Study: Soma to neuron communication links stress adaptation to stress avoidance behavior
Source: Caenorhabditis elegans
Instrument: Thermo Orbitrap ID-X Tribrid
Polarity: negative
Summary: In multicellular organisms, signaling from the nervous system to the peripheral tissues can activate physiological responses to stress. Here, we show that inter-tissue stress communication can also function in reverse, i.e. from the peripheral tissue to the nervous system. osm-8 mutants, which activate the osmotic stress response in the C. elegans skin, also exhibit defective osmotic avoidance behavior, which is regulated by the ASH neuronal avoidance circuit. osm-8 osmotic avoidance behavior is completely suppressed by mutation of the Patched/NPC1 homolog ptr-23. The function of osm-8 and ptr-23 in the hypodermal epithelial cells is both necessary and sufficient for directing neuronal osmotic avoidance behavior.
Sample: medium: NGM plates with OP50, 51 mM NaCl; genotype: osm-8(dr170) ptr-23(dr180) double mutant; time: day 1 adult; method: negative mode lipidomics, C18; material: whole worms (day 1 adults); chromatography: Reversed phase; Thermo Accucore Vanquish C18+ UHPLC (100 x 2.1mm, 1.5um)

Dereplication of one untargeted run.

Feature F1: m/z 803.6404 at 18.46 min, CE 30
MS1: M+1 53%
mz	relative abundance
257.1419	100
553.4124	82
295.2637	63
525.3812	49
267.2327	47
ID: Unknown.

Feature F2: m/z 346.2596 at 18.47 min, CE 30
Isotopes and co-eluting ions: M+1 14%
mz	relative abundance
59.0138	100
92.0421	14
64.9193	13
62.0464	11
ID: Composition C18H36NO5-; not identified further. Estimated probability 0.95.
Peak formulas, by exact mass: 59.0138 = C2H3O2-

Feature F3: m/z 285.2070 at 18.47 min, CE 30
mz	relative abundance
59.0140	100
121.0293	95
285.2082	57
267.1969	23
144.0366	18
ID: Composition C16H29O4-; not identified further. Estimated probability 1.00.
Peak formulas, by exact mass: 59.0140 = C2H3O2-; 121.0293 = C7H5O2-; 267.1969 = C16H27O3-; 285.2082 = C16H29O4- (precursor)

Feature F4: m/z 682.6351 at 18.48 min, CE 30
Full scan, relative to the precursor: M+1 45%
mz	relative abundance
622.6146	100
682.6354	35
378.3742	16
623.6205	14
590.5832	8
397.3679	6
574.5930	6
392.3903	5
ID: Composition C42H84NO5-; not identified further. Estimated probability 1.00.
Peak formulas, by exact mass: 378.3742 = C25H48NO-; 392.3903 = C26H50NO-; 397.3679 = C25H49O3-; 574.5930 = C39H76NO-; 622.6146 = C40H80NO3-; 682.6354 = C42H84NO5- (precursor)

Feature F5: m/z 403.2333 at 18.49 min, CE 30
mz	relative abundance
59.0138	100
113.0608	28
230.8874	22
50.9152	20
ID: Composition C20H35O8-; not identified further. Estimated probability 0.94.
Peak formulas, by exact mass: 59.0138 = C2H3O2-; 113.0608 = C6H9O2-

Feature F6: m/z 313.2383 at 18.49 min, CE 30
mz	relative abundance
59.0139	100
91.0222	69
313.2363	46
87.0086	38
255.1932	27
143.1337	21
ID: Composition C18H33O4-; not identified further. Estimated probability 0.90.
Peak formulas, by exact mass: 59.0139 = C2H3O2-; 87.0086 = C3H3O3-; 313.2363 = C18H33O4- (precursor)

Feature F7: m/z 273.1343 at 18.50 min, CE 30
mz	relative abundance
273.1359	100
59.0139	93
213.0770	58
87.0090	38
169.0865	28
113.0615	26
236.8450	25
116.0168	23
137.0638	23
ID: Composition C13H21O6-; not identified further. Estimated probability 1.00.
Peak formulas, by exact mass: 59.0139 = C2H3O2-; 87.0090 = C3H3O3-; 113.0615 = C6H9O2-; 169.0865 = C9H13O3-; 213.0770 = C10H13O5-; 273.1359 = C13H21O6- (precursor)

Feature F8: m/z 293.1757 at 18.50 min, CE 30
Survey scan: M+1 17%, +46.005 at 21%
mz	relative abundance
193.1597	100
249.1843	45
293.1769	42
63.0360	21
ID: Composition C17H25O4-; not identified further. Estimated probability 0.95.
Peak formulas, by exact mass: 193.1597 = C13H21O-; 293.1769 = C17H25O4- (precursor)
Structure candidates for C17H26O4 [M-H]-, most likely first: CC(C(=O)O)C(=O)OC1(C(C)C)C2CC3CC(C2)CC1C3: 0.09; CC(C(=O)O)C(=O)OC1(C(C)C)CC2CC1C1CCCC21: 0.06; something else: 0.85

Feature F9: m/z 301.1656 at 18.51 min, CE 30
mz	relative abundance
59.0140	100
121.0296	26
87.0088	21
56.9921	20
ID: Composition C15H25O6-; not identified further. Estimated probability 0.97.
Peak formulas, by exact mass: 59.0140 = C2H3O2-; 87.0088 = C3H3O3-; 121.0296 = C7H5O2-

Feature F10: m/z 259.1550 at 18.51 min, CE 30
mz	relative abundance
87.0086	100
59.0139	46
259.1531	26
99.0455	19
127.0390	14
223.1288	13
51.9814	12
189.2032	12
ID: Composition C13H23O5-; not identified further. Estimated probability 1.00.
Peak formulas, by exact mass: 59.0139 = C2H3O2-; 87.0086 = C3H3O3-; 99.0455 = C5H7O2-; 259.1531 = C13H23O5- (precursor)

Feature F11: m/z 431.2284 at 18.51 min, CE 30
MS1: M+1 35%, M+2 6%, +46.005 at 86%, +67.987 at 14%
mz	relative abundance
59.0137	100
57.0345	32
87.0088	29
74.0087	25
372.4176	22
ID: Composition C21H35O9-; not identified further. Estimated probability 0.90.
Peak formulas, by exact mass: 57.0345 = C3H5O-; 59.0137 = C2H3O2-; 87.0088 = C3H3O3-

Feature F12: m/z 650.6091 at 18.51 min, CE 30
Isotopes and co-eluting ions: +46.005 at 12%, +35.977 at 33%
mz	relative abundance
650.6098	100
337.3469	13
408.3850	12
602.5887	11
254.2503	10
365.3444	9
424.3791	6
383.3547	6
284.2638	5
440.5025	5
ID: C41H80NO4-; most likely C41H81NO4 as [M-H]-. No structure assigned. Estimated probability 0.97.
Peak formulas, by exact mass: 337.3469 = C23H45O-; 408.3850 = C26H50NO2-; 424.3791 = C26H50NO3-; 602.5887 = C40H76NO2-; 650.6098 = C41H80NO4- (precursor)

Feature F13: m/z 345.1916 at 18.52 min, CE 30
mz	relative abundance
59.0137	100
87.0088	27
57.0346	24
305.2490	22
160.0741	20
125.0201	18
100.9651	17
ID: Composition C17H29O7-; not identified further. Estimated probability 0.98.
Peak formulas, by exact mass: 57.0346 = C3H5O-; 59.0137 = C2H3O2-; 87.0088 = C3H3O3-

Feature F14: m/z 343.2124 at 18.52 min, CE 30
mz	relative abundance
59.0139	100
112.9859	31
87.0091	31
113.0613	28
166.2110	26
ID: Composition C18H31O6-; not identified further. Estimated probability 0.92.
Peak formulas, by exact mass: 59.0139 = C2H3O2-; 87.0091 = C3H3O3-; 113.0613 = C6H9O2-

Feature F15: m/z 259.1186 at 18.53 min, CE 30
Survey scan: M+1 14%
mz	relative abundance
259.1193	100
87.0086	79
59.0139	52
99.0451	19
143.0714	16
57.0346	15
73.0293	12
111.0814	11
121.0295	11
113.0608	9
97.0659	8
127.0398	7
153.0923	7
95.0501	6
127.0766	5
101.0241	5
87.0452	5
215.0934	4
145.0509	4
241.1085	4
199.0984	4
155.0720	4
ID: Composition C12H19O6-; not identified further. Estimated probability 0.99.
Peak formulas, by exact mass: 57.0346 = C3H5O-; 59.0139 = C2H3O2-; 73.0293 = C3H5O2-; 87.0086 = C3H3O3-; 87.0452 = C4H7O2-; 95.0501 = C6H7O-; 97.0659 = C6H9O-; 99.0451 = C5H7O2-; 101.0241 = C4H5O3-; 111.0814 = C7H11O-; 113.0608 = C6H9O2-; 121.0295 = C7H5O2-; 127.0398 = C6H7O3-; 127.0766 = C7H11O2-; 143.0714 = C7H11O3-; 145.0509 = C6H9O4-; 153.0923 = C9H13O2-; 155.0720 = C8H11O3-; 199.0984 = C10H15O4-; 215.0934 = C10H15O5-; 241.1085 = C12H17O5-; 259.1193 = C12H19O6- (precursor)

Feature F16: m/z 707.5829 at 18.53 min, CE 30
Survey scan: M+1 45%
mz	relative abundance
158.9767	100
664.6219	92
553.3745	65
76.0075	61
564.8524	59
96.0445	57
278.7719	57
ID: Unknown.

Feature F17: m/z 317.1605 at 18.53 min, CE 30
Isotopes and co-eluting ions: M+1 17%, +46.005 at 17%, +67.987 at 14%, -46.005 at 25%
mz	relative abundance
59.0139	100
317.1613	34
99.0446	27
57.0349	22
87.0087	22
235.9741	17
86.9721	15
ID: Composition C15H25O7-; not identified further. Estimated probability 0.92.
Peak formulas, by exact mass: 57.0349 = C3H5O-; 59.0139 = C2H3O2-; 87.0087 = C3H3O3-; 99.0446 = C5H7O2-; 317.1613 = C15H25O7- (precursor)

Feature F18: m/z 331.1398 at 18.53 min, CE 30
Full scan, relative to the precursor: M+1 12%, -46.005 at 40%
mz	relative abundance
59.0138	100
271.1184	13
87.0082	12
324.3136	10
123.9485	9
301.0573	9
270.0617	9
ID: Composition C15H23O8-; not identified further. Estimated probability 0.99.
Peak formulas, by exact mass: 59.0138 = C2H3O2-; 87.0082 = C3H3O3-; 271.1184 = C13H19O6-

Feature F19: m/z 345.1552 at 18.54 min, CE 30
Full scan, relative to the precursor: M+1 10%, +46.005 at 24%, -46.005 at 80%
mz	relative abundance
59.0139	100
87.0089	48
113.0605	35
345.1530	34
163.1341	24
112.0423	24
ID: Best ion formula, uncertain: C16H25O8-. Estimated probability 0.86.
Peak formulas, by exact mass: 59.0139 = C2H3O2-; 87.0089 = C3H3O3-; 113.0605 = C6H9O2-; 163.1341 = C8H19O3-; 345.1530 = C16H25O8- (precursor)

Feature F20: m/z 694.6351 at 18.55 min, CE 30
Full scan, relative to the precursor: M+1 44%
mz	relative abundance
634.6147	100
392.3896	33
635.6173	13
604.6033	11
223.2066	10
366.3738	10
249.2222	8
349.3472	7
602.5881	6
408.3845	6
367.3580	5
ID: [M+CH3COO]- of C41H81NO3. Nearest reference: Cer 41:1;O2; the fit is partial.
Peak formulas, by exact mass: 223.2066 = C15H27O-; 249.2222 = C17H29O-; 366.3738 = C24H48NO-; 367.3580 = C24H47O2-; 392.3896 = C26H50NO-; 604.6033 = C40H78NO2-; 634.6147 = C41H80NO3-

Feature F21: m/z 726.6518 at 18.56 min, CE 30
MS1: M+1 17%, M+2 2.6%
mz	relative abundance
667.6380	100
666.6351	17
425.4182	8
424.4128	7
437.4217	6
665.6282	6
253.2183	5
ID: Unknown.

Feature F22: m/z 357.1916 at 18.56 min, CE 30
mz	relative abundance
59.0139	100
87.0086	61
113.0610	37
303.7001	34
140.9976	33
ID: Composition C18H29O7-; not identified further. Estimated probability 0.91.
Peak formulas, by exact mass: 59.0139 = C2H3O2-; 87.0086 = C3H3O3-; 113.0610 = C6H9O2-

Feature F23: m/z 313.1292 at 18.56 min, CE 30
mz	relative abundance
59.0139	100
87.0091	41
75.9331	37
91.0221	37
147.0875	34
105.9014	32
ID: Composition C15H21O7-; not identified further. Another ion of the same compound would help confirm this. Estimated probability 0.96.
Peak formulas, by exact mass: 59.0139 = C2H3O2-; 87.0091 = C3H3O3-

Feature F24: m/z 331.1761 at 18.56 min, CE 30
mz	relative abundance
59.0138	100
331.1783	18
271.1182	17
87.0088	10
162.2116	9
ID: Composition C16H27O7-; not identified further. Estimated probability 0.98.
Peak formulas, by exact mass: 59.0138 = C2H3O2-; 87.0088 = C3H3O3-; 271.1182 = C13H19O6-; 331.1783 = C16H27O7- (precursor)

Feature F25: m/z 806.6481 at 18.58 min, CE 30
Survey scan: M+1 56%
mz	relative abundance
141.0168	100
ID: Unknown.
